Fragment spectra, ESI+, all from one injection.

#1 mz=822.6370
TALL: m/z 822.6432 [precursor]
MEDIUM: m/z 184.0734 [C5H15NO4P+]; 763.5801 [C45H82NO6P+•]; 815.6351
SHORT: m/z 639.5878; 762.5814; 764.6071
Interpretation: Lipid: PC O-40:5 (C48H88NO7P, [M+H]+). It comes off at 7.7 min.

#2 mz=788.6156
TALL: m/z 184.0730 [C5H15NO4P+]; 788.6116 [precursor]
MEDIUM: m/z 786.0910
SHORT: m/z 124.9998 [C2H6O4P+]; 184.8508; 184.8638; 184.9597; 185.0672; 185.1673; 524.3701 [C26H55NO7P+]
Interpretation: [M+H]+ of PC 36:1, C44H86NO8P (rule-based lipid annotation). It comes off at 7.4 min.

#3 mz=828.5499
TALL: m/z 828.5455 [precursor]
MEDIUM: m/z 645.4832; 769.4745 [C43H71NaO8P+ (loss of C3H9N)]
SHORT: m/z 146.9821; 623.5016; 814.5455; 825.5450; 825.8937; 826.0436
Interpretation: C46H80NNaO8P+; most likely C46H80NO8P as [M+Na]+. No structure assigned. Likely class: Glycerophospholipids. Confidence 0.91. It comes off at 6.1 min.

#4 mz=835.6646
TALL: m/z 835.6663 [precursor]
MEDIUM: m/z 652.6000; 776.5908 [C44H84NNaO6P+ (loss of C3H9N)]; 808.5858
SHORT: m/z 184.0724; 625.5129; 667.5977; 749.5095; 808.6696; 832.9827
Interpretation: [M+Na]+ of SM 42:2;O2, C47H93N2O6P. Confidence 0.90. It comes off at 8.1 min.

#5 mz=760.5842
TALL: m/z 184.0724 [C5H15NO4P+]; 760.5771 [precursor]
MEDIUM: m/z 758.1495
SHORT: m/z 86.0973 [C5H12N+]; 124.9997 [C2H6O4P+]; 184.8619; 184.9584; 185.0641; 185.1665; 496.3379 [C24H51NO7P+]
Interpretation: [M+H]+ of PC 34:1, C42H82NO8P (rule-based lipid annotation). It comes off at 6.8 min.

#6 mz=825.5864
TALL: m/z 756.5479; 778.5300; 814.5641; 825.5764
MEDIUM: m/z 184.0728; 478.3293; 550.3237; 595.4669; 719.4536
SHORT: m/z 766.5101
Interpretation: Unknown. It comes off at 6.1 min.

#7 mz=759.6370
TALL: m/z 184.0732 [C5H15NO4P+]; 759.6324 [precursor]
MEDIUM: m/z 746.6041
SHORT: m/z 124.9988; 185.0753; 741.6258; 757.2048
Interpretation: sphingomyelin; SM 38:1;O2; C43H87N2O6P; [M+H]+. It comes off at 7.2 min.

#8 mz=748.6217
TALL: m/z 748.6178 [precursor]
MEDIUM: m/z 184.0725 [C5H15NO4P+]; 685.4328
SHORT: m/z 124.9989; 641.5091; 665.4566; 665.4841; 665.5103; 665.5782 [C38H82O6P+ (loss of C4H5NO)]; 683.2151
Interpretation: Level 3: PC O-34:0 | C42H86NO7P | [M+H]+. Sum composition; the individual chains are not resolved. It comes off at 7.7 min.

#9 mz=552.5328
TALL: m/z 264.2686 [C18H34N+]; 534.5241 [C35H68NO2+ (loss of H2O)]
MEDIUM: m/z 252.2677 [C17H34N+]; 282.2784 [C18H36NO+]; 516.5133 [C35H66NO+ (loss of 2 H2O)]; 552.5346 [precursor]
SHORT: m/z 270.2777; 504.5132
Interpretation: Fragments are those of a ceramide. Mass fits Cer 18:1;O2/17:0, C35H69NO3, as [M+H]+. It comes off at 7.3 min.

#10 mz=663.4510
TALL: m/z 495.2662 [C30H40O4P+]; 551.3289 [C34H48O4P+]; 607.3907 [C38H56O4P+ (loss of C4H8)]; 663.4535 [precursor]
MEDIUM: m/z 439.2024 [C26H32O4P+]
SHORT: m/z 313.2732; 337.2744; 383.1398 [C22H24O4P+]; 575.5024; 610.1812
Interpretation: C42H63O4P, seen as [M+H]+. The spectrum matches Tris(2,4-di-tert-butylphenyl)phosphate, CC(C)(C)c1ccc(OP(=O)(Oc2ccc(C(C)(C)C)cc2C(C)(C)C)Oc2ccc(C(C)(C)C)cc2C(C)(C)C)c(C(C)(C)C)c1 (MSI level 2). Compound class: Organic phosphoric acids and derivatives. It comes off at 7.6 min.

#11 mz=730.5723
TALL: m/z 339.2895 [C21H39O3+]; 730.5706 [precursor]
MEDIUM: m/z 383.3258; 392.2912; 519.4724 [C34H63O3+]; 529.4570; 547.4726 [C35H63O4+]; 564.4940 [C35H66NO4+]; 589.5513 [C39H73O3+]
SHORT: m/z 462.2971 [C23H45NO6P+]
Interpretation: The ion is C41H81NO7P+. Likely class: Glycerophospholipids. Confidence 0.99. It comes off at 7.8 min.

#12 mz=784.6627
TALL: m/z 604.6015 [C40H78NO2+]; 766.6544 [C46H88NO7+ (loss of H2O)]; 784.6523
MEDIUM: m/z 264.2682 [C18H34N+]; 586.5894 [C40H76NO+]; 622.6118 [C40H80NO3+]; 643.5933
SHORT: m/z 184.0723; 282.2786; 642.5871
Interpretation: C46H90NO8+; most likely C46H89NO8 as [M+H]+. No structure assigned. Likely class: Sphingolipids. Confidence 1.00. It comes off at 8.0 min.

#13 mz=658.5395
TALL: m/z 279.1137; 337.2729 [C21H37O3+]; 605.3130; 641.5107 [C41H69O5+ (loss of NH3)]; 658.5376 [precursor]
MEDIUM: m/z 223.0515; 271.2048 [C19H27O+]; 287.2361 [C20H31O+]; 361.2728 [C23H37O3+]; 623.5006 [C41H67O4+ (loss of H2O + NH3)]
Interpretation: [M+NH4]+ of DG 18:2_20:4, C41H68O5 (rule-based lipid annotation). It comes off at 7.3 min.

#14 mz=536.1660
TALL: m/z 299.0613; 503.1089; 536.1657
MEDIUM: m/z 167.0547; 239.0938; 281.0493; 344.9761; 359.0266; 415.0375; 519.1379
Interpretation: Unknown. It comes off at 7.0 min.

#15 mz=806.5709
TALL: m/z 184.0733 [C5H15NO4P+]; 387.2883 [C25H39O3+]; 420.3226; 801.6798
MEDIUM: m/z 665.5839 [C45H77O3+]
SHORT: m/z 335.3315; 510.2971; 747.4911; 783.6735; 788.5984
Interpretation: Lipid: PC 38:6 (C46H80NO8P, [M+H]+). Only the total of carbons and double bonds is known. It comes off at 8.1 min.

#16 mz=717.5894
TALL: m/z 184.0731 [C5H15NO4P+]; 717.5896 [precursor]
MEDIUM: m/z 699.5760 [C40H80N2O5P+ (loss of H2O)]; 705.5805
SHORT: m/z 124.9992; 185.0758; 186.0785; 704.5799
Interpretation: Level 3: SM 35:1;O2 | C40H81N2O6P | [M+H]+. It comes off at 5.8 min.

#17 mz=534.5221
TALL: m/z 264.2686 [C18H34N+]; 534.5236 [precursor]
MEDIUM: m/z 252.2681 [C17H34N+]; 282.2790 [C18H36NO+]; 516.5131 [C35H66NO+ (loss of H2O)]
SHORT: m/z 270.2789; 504.5132
Interpretation: The ion is C35H68NO2+. Likely class: Sphingolipids. Confidence 1.00. It comes off at 7.2 min.

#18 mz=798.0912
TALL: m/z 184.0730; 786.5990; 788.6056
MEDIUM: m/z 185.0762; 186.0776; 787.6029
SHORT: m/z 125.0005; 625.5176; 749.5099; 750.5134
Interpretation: Unassigned. It comes off at 7.0 min.

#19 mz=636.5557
TALL: m/z 337.2734 [C21H37O3+]; 339.2893 [C21H39O3+]; 601.5179 [C39H69O4+ (loss of H2O + NH3)]; 636.5554 [precursor]
MEDIUM: m/z 619.5280 [C39H71O5+ (loss of NH3)]
SHORT: m/z 245.2251; 263.2361; 265.2517; 527.4815
Interpretation: Head-group and chain ions give diacylglycerol: DG 18:1_18:2, C39H70O5, [M+NH4]+. It comes off at 7.7 min.

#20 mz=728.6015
TALL: m/z 264.2677 [C18H34N+]; 548.5381 [C36H70NO2+]; 710.5911 [C42H80NO7+ (loss of H2O)]; 728.6006 [precursor]
MEDIUM: m/z 530.5273 [C36H68NO+]; 566.5477 [C36H72NO3+]; 587.5287
SHORT: m/z 252.2687; 282.2780; 532.5417
Interpretation: [M+H]+ of HexCer 18:1;O2/18:0, C42H81NO8 (rule-based lipid annotation). It comes off at 6.8 min.

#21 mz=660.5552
TALL: m/z 339.2887 [C21H39O3+]; 643.5280 [C41H71O5+ (loss of NH3)]; 660.5532 [precursor]
MEDIUM: m/z 269.2257 [C20H29+]; 287.2360 [C20H31O+]; 337.2726 [C21H37O3+]; 361.2726 [C23H37O3+]; 413.2641; 625.5187 [C41H69O4+ (loss of H2O + NH3)]
SHORT: m/z 203.1783 [C15H23+]
Interpretation: Level 3: DG 18:1_20:4 | C41H70O5 | [M+NH4]+. It comes off at 7.7 min.

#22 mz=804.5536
TALL: m/z 804.5524 [precursor]
MEDIUM: m/z 184.0731 [C5H15NO4P+]; 219.1743 [C15H23O+]; 220.1770
SHORT: m/z 203.1421; 221.1803; 787.5314 [C46H76O8P+ (loss of NH3)]; 801.9729
Interpretation: Fragments are those of a phosphatidylcholine. Mass fits PC 38:7, C46H78NO8P, as [M+H]+. It comes off at 5.6 min.

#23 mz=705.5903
TALL: m/z 184.0730 [C5H15NO4P+]; 705.5888 [precursor]
MEDIUM: m/z 681.4702; 698.4973
SHORT: m/z 119.0861; 413.3257; 547.3959; 703.3378
Interpretation: [M+H]+ of SM 34:0;O2, C39H81N2O6P (rule-based lipid annotation). It comes off at 6.1 min.

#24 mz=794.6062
TALL: m/z 794.5994 [precursor]
MEDIUM: m/z 184.0727 [C5H15NO4P+]; 653.5485
SHORT: m/z 385.2716; 526.3268; 776.5549; 792.0540
Interpretation: [M+H]+ of PC O-38:5, C46H84NO7P (rule-based lipid annotation). It comes off at 7.3 min.

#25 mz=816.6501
TALL: m/z 184.0726 [C5H15NO4P+]; 787.6003
MEDIUM: m/z 185.0756; 758.5637 [C42H81NO8P+ (loss of C4H10)]; 788.6116 [C44H87NO8P+ (loss of C2H4)]
SHORT: m/z 186.0761; 760.5822; 814.0247
Interpretation: Lipid: PC 38:1 (C46H90NO8P, [M+H]+). It comes off at 7.5 min.

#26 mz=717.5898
TALL: m/z 184.0730 [C5H15NO4P+]; 717.5861 [precursor]
MEDIUM: m/z 124.9997 [C2H6O4P+]; 184.9600; 699.5782 [C40H80N2O5P+ (loss of H2O)]; 715.2925
SHORT: m/z 184.8506; 184.8638; 185.0658; 185.1662
Interpretation: Lipid: SM 35:1;O2 (C40H81N2O6P, [M+H]+). It comes off at 6.2 min.

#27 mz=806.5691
TALL: m/z 806.5616 [precursor]
MEDIUM: m/z 184.0722 [C5H15NO4P+]; 803.9855
SHORT: m/z 124.9995 [C2H6O4P+]; 184.8579; 184.9584; 185.0637; 185.1662; 496.3381; 550.3262 [C30H49NO6P+]
Interpretation: Fragments are those of a phosphatidylcholine. Mass fits PC 38:6, C46H80NO8P, as [M+H]+. It comes off at 6.2 min.

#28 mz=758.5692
TALL: m/z 184.0727 [C5H15NO4P+]; 758.5622 [precursor]
MEDIUM: m/z 124.9995 [C2H6O4P+]; 184.8578; 756.1423
SHORT: m/z 86.0972 [C5H12N+]; 184.9586; 185.0638; 185.1666; 496.3383 [C24H51NO7P+]
Interpretation: Level 3: PC 34:2 | C42H80NO8P | [M+H]+. Only the total of carbons and double bonds is known. It comes off at 6.3 min.

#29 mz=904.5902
TALL: m/z 627.5330 [C41H71O4+]
MEDIUM: m/z 887.5630 [C47H84O13P+ (loss of NH3)]; 904.5893 [precursor]
SHORT: m/z 341.3042 [C21H41O3+]; 703.5718
Interpretation: C47H87NO13P+; most likely C47H83O13P as [M+NH4]+. No structure assigned. Likely class: Glycerophospholipids. Confidence 0.99. It comes off at 5.9 min.

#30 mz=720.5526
TALL: m/z 579.5317 [C37H71O4+]
MEDIUM: m/z 253.2520 [C17H33O+]; 580.5432; 581.1036; 581.2915; 581.4726; 720.5498 [precursor]
SHORT: m/z 296.2945 [C19H38NO+]; 327.2888 [C20H39O3+]; 580.9426
Interpretation: Lipid: PE 34:0 (C39H78NO8P, [M+H]+). It comes off at 7.3 min.

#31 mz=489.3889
TALL: m/z 429.3712 [C29H49O2+ (loss of C2H4O2)]; 489.3923 [precursor]
MEDIUM: m/z 131.0841 [C10H11+]; 149.0948 [C10H13O+]; 165.0898 [C10H13O2+]; 177.0899 [C11H13O2+]; 191.1419 [C13H19O+]
SHORT: m/z 137.0952 [C9H13O+]; 233.1520 [C15H21O2+]; 373.3089 [C25H41O2+]
Interpretation: The ion is C31H53O4+. Confidence 0.98. It comes off at 5.9 min.

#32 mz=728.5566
TALL: m/z 337.2737 [C21H37O3+]; 728.5584 [precursor]
MEDIUM: m/z 392.2916; 587.5386 [C39H71O3+]
SHORT: m/z 294.3150; 307.2990 [C21H39O+]; 339.2887; 460.2808 [C23H43NO6P+]; 466.3278; 710.5469
Interpretation: The ion is C41H79NO7P+. Likely class: Glycerophospholipids. Confidence 0.99. It comes off at 7.4 min.

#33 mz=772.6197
TALL: m/z 772.6193 [precursor]
MEDIUM: m/z 184.0727 [C5H15NO4P+]; 579.5318 [C37H71O4+]
SHORT: m/z 253.2515 [C17H33O+]; 296.2936; 327.2869
Interpretation: ether phosphatidylcholine; PC O-36:2; C44H86NO7P; [M+H]+. It comes off at 7.3 min.

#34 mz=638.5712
TALL: m/z 339.2900 [C21H39O3+]; 603.5347 [C39H71O4+ (loss of H2O + NH3)]; 638.5715 [precursor]
MEDIUM: m/z 550.6275; 617.5129; 621.5452 [C39H73O5+ (loss of NH3)]
SHORT: m/z 265.2527; 617.1796
Interpretation: [M+NH4]+ of DG 18:1_18:1, C39H72O5 (rule-based lipid annotation). It comes off at 8.1 min.

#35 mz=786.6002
TALL: m/z 184.0727 [C5H15NO4P+]; 786.5947 [precursor]
MEDIUM: m/z 784.0818
SHORT: m/z 86.0974 [C5H12N+]; 124.9998 [C2H6O4P+]; 184.8628; 184.9589; 185.0645; 185.1666; 524.3701 [C26H55NO7P+]
Interpretation: Lipid: PC 36:2 (C44H84NO8P, [M+H]+). Sum composition; the individual chains are not resolved. It comes off at 6.9 min.

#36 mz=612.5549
TALL: m/z 313.2730 [C19H37O3+]; 339.2886 [C21H39O3+]; 577.5175 [C37H69O4+ (loss of H2O + NH3)]; 612.5544 [precursor]
MEDIUM: m/z 595.5294 [C37H71O5+ (loss of NH3)]
SHORT: m/z 239.2356; 265.2513
Interpretation: Level 3: DG 16:0_18:1 | C37H70O5 | [M+NH4]+. It comes off at 8.0 min.

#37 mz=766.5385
TALL: m/z 184.0734 [C5H15NO4P+]; 625.5190 [C41H69O4+]
MEDIUM: m/z 339.2894 [C21H39O3+]
SHORT: m/z 526.3283; 581.5399; 731.6034; 764.1161
Interpretation: The ion is C43H77NO8P+. Likely class: Glycerophospholipids. Confidence 1.00. It comes off at 6.5 min.

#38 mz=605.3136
TALL: m/z 605.3132 [precursor]
MEDIUM: m/z 223.0518 [C11H12O3P+]; 271.2056 [C19H27O+]; 279.1144; 335.1773 [C19H28O3P+]; 549.2523
SHORT: m/z 215.1424 [C15H19O+]; 297.1246; 343.0854; 493.1893
Interpretation: Level 3: C33H50O6P2 | [M+H]+ | Bis (2,4-di-tert-butylphenyl) pentaerythritol diphosphite or isomer | CC(C)(C)c1ccc(OP2OCC3(CO2)COP(Oc2ccc(C(C)(C)C)cc2C(C)(C)C)OC3)c(C(C)(C)C)c1. It comes off at 7.3 min.

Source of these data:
Source: Mus musculus
Material: plasma
Time: 10 months
Treatment: maternal Western high-fat diet, no BPA
Project: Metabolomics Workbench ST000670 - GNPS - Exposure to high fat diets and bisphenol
